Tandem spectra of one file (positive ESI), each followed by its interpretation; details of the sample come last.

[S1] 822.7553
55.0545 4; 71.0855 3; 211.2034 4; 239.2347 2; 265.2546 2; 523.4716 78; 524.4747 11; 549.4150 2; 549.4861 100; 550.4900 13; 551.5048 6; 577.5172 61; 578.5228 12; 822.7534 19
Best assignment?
Level 3: TG 48:1 | C51H96O6 | [M+NH4]+.
Peaks: 55.0545 C4H7+; 523.4716 C33H63O4+; 549.4861 C35H65O4+; 577.5172 C37H69O4+; 822.7534 C51H100NO6+ (precursor)

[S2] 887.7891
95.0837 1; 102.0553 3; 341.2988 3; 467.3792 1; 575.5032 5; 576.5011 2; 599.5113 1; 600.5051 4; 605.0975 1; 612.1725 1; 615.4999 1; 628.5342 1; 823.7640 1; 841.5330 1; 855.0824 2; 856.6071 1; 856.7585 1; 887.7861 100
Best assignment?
No annotation.

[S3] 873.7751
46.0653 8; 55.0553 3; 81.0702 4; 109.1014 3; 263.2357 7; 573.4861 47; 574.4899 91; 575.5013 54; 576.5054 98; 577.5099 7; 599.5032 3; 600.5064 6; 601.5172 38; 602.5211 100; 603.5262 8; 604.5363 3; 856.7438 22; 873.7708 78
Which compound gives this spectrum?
Unassigned.

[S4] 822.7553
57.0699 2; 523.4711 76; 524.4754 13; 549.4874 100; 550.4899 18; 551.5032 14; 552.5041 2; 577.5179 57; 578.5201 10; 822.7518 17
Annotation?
Level 3: TG 48:1 | C51H96O6 | [M+NH4]+.
Peaks: 523.4711 C33H63O4+; 549.4874 C35H65O4+; 551.5032 C35H67O4+; 577.5179 C37H69O4+; 822.7518 C51H100NO6+ (precursor)

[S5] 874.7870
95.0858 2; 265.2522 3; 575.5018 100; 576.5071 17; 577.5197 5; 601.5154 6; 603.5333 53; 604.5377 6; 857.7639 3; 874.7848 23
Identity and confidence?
Level 3: TG 52:3 | C55H100O6 | [M+NH4]+. Only the total of carbons and double bonds is known.
Peaks: 575.5018 C37H67O4+; 577.5197 C37H69O4+; 603.5333 C39H71O4+; 874.7848 C55H104NO6+ (precursor)

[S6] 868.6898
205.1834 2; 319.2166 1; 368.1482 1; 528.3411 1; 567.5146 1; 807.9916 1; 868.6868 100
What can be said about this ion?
Unassigned.

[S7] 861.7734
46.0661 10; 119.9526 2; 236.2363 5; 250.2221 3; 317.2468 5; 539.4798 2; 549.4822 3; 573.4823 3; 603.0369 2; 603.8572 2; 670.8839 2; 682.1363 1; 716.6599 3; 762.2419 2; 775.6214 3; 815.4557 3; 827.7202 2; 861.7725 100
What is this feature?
No confident match or formula.

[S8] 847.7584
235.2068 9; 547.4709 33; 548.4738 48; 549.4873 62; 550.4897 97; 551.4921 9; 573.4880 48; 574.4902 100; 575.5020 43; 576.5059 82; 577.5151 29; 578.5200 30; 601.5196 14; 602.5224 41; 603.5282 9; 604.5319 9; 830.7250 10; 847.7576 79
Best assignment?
Not annotated.

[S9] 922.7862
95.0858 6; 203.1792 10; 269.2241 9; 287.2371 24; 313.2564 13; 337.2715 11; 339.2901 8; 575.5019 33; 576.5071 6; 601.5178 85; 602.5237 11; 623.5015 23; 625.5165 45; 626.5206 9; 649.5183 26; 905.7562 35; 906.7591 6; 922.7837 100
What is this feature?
triacylglycerol; TG 56:7; C59H100O6; [M+NH4]+.
Peaks: 95.0858 C7H11+; 203.1792 C15H23+; 287.2371 C20H31O+; 339.2901 C21H39O3+; 575.5019 C37H67O4+; 601.5178 C39H69O4+; 623.5015 C41H67O4+; 625.5165 C41H69O4+; 649.5183 C43H69O4+; 905.7562 C59H101O6+ (loss of NH3); 922.7837 C59H104NO6+ (precursor)

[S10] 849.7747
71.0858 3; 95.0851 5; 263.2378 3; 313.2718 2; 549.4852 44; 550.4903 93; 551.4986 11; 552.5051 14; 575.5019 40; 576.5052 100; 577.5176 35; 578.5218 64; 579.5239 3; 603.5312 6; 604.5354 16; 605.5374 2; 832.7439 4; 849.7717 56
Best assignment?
No annotation.

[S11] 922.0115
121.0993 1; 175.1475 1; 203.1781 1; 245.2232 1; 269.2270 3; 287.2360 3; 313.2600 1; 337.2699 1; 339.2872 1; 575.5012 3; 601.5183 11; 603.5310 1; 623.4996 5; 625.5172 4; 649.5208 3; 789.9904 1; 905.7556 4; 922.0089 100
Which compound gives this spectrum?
Unknown.

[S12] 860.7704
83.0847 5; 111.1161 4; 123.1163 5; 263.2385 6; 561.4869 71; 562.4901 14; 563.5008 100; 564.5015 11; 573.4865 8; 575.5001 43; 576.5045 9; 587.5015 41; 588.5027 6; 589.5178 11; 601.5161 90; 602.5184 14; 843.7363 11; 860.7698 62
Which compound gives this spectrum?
[M+NH4]+ of TG 51:3, C54H98O6 (rule-based lipid annotation).
Peaks: 83.0847 C6H11+; 111.1161 C8H15+; 123.1163 C9H15+; 561.4869 C36H65O4+; 573.4865 C37H65O4+; 587.5015 C38H67O4+; 589.5178 C38H69O4+; 860.7698 C54H102NO6+ (precursor)

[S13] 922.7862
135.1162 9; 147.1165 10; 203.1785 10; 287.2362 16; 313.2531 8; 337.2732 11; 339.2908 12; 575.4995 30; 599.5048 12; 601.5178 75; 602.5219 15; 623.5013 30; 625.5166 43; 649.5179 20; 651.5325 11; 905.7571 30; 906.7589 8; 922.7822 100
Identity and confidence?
Lipid: TG 56:7 (C59H100O6, [M+NH4]+).
Peaks: 135.1162 C10H15+; 147.1165 C11H15+; 203.1785 C15H23+; 287.2362 C20H31O+; 313.2531 C22H33O+; 337.2732 C21H37O3+; 339.2908 C24H37N+•; 601.5178 C39H69O4+; 623.5013 C41H67O4+; 625.5166 C41H69O4+; 649.5179 C43H69O4+; 651.5325 C43H71O4+; 905.7571 C59H101O6+ (loss of NH3); 922.7822 C59H104NO6+ (precursor)

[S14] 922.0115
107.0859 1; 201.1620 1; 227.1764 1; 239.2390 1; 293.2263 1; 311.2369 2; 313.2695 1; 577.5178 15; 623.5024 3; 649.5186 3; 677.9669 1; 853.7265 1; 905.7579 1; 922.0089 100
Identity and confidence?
No confident match or formula.

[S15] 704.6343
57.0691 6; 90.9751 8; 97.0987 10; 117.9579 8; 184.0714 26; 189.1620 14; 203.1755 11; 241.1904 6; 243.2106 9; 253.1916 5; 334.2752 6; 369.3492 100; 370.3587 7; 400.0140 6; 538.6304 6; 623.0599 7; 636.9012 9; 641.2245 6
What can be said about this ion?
Lipid: CE 21:4 (C48H78O2, [M+NH4]+).
Peaks: 57.0691 C4H9+; 243.2106 C18H27+

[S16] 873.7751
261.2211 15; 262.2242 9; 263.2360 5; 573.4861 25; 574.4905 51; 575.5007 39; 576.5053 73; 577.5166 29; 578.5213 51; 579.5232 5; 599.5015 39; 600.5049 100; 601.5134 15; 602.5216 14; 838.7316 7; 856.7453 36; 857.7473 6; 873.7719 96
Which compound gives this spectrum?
No annotation.

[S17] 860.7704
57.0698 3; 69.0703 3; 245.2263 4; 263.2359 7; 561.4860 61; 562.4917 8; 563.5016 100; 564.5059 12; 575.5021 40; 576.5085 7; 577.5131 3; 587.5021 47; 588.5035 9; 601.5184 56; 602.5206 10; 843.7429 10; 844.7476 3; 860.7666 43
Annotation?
Lipid: TG 51:3 (C54H98O6, [M+NH4]+).
Peaks: 245.2263 C18H29+; 263.2359 C18H31O+; 561.4860 C36H65O4+; 563.5016 C36H67O4+; 575.5021 C37H67O4+; 587.5021 C38H67O4+; 601.5184 C39H69O4+; 843.7429 C54H99O6+ (loss of NH3); 860.7666 C54H102NO6+ (precursor)

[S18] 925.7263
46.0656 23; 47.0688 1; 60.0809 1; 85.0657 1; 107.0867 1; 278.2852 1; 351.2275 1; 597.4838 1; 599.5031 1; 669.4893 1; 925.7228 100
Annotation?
No confident match or formula.

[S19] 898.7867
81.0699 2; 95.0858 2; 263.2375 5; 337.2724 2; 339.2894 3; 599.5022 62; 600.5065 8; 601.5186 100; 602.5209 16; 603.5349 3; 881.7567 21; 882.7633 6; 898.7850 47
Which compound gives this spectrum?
[M+NH4]+ of TG 54:5, C57H100O6 (rule-based lipid annotation). Sum composition; the individual chains are not resolved.
Peaks: 263.2375 C18H31O+; 599.5022 C39H67O4+; 601.5186 C39H69O4+; 881.7567 C57H101O6+ (loss of NH3); 898.7850 C57H104NO6+ (precursor)

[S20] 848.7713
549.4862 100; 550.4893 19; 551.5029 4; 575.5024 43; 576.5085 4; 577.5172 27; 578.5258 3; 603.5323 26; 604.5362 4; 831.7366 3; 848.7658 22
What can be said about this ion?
Level 3: TG 50:2 | C53H98O6 | [M+NH4]+.
Peaks: 549.4862 C35H65O4+; 551.5029 C35H67O4+; 575.5024 C37H67O4+; 577.5172 C37H69O4+; 603.5323 C39H71O4+; 848.7658 C53H102NO6+ (precursor)

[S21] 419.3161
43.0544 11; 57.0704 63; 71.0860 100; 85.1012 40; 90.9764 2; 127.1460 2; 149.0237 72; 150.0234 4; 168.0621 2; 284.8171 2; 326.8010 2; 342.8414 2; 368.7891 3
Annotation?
No confident match or formula.

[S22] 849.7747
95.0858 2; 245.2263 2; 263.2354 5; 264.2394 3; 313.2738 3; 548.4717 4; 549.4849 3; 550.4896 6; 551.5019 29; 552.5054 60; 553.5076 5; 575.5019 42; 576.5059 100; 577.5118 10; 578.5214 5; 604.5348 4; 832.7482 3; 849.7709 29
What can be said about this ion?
Not annotated.

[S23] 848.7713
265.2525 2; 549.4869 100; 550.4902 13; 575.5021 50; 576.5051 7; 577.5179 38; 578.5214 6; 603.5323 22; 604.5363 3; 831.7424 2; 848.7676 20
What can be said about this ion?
Lipid: TG 50:2 (C53H98O6, [M+NH4]+).
Peaks: 549.4869 C35H65O4+; 575.5021 C37H67O4+; 577.5179 C37H69O4+; 603.5323 C39H71O4+; 848.7676 C53H102NO6+ (precursor)

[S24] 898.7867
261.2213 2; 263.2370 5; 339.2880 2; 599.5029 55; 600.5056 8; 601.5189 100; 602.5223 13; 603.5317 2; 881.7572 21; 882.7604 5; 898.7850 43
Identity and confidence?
triacylglycerol; TG 54:5; C57H100O6; [M+NH4]+.
Peaks: 263.2370 C18H31O+; 599.5029 C39H67O4+; 601.5189 C39H69O4+; 881.7572 C57H101O6+ (loss of NH3); 898.7850 C57H104NO6+ (precursor)

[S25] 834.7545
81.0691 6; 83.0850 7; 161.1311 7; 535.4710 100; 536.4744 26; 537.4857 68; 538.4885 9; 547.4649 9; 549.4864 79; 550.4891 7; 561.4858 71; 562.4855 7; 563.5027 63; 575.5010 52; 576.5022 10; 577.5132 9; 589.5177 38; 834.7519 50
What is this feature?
triacylglycerol; TG 49:2; C52H96O6; [M+NH4]+.
Peaks: 81.0691 C6H9+; 83.0850 C6H11+; 535.4710 C34H63O4+; 537.4857 C34H65O4+; 549.4864 C35H65O4+; 561.4858 C36H65O4+; 563.5027 C36H67O4+; 589.5177 C38H69O4+; 834.7519 C52H100NO6+ (precursor)

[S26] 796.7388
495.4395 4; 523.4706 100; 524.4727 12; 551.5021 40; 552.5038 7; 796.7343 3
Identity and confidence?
Level 3: TG 46:0 | C49H94O6 | [M+NH4]+.
Peaks: 523.4706 C33H63O4+; 551.5021 C35H67O4+; 796.7343 C49H98NO6+ (precursor)

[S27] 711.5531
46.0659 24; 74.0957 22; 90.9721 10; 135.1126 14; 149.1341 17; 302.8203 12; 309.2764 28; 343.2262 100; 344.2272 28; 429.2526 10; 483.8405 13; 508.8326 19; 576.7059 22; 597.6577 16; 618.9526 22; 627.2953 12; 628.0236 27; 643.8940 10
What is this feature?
No confident match or formula.

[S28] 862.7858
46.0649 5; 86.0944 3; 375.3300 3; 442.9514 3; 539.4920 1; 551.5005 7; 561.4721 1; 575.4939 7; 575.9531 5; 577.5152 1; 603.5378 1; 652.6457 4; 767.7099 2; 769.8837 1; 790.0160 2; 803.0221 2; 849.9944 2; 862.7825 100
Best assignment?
No confident match or formula.

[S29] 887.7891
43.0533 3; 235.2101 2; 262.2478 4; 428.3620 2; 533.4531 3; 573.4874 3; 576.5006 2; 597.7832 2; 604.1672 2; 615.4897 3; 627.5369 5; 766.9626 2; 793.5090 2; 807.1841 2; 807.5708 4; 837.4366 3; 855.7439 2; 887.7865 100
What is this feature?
Not annotated.

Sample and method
Organism: Homo sapiens
Instrument: 6545 Q-TOF LC/MS
Dose: 40 uL injection
Study: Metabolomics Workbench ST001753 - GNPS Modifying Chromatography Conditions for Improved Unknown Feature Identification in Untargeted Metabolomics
Keywords: GNPS
